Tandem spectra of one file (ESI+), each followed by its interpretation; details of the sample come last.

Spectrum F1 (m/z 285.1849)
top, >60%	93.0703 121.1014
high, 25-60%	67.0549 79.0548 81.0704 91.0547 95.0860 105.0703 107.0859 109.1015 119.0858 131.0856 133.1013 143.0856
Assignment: Ion formula C19H25O2+; adduct and structure open. RT = 5.7 min

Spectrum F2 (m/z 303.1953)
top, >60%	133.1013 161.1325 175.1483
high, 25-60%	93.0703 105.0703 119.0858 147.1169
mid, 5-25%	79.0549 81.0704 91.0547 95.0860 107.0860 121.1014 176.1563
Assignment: Fragments: 175.1483 C13H19+, 161.1325 C12H17+, 133.1013 C10H13+, 119.0858 C9H11+. Ion formula C19H27O3+; adduct and structure open. RT = 5.7 min

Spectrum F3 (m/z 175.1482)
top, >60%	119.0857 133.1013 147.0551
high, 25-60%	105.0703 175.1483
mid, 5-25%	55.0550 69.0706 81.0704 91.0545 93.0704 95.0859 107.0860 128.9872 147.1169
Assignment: Ion formula C13H19+; adduct and structure open. RT = 5.7 min.
Candidates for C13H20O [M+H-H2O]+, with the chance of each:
0.05 Ionone, CC(=O)C=CC1C(C)=CCCC1(C)C
0.05 C=C(C)C1CC=C(C)C(O)(C=CC)C1
0.90 something else

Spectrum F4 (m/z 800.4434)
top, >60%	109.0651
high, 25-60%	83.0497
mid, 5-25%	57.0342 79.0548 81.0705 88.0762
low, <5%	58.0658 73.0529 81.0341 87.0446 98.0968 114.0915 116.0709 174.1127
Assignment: Ion formula C40H66NO15+; adduct and structure open. Likely class: Carboxylic acids and derivatives. RT = 5.7 min

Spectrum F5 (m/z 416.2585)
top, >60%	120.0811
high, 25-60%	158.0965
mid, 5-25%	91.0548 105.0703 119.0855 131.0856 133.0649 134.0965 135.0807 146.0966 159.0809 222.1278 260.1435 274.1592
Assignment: Ion formula C28H34NO2+; adduct and structure open. Likely class: Steroids and steroid derivatives. RT = 5.8 min

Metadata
MS platform: Q Exactive HF
Preparation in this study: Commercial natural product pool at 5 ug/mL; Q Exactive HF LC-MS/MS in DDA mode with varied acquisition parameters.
Material: commercial natural products pool
Dose: 5 ug/mL
Method: DDA, NCE 50
Study: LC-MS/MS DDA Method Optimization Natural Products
Tags: Natural compounds, Parameters, DDA
MassIVE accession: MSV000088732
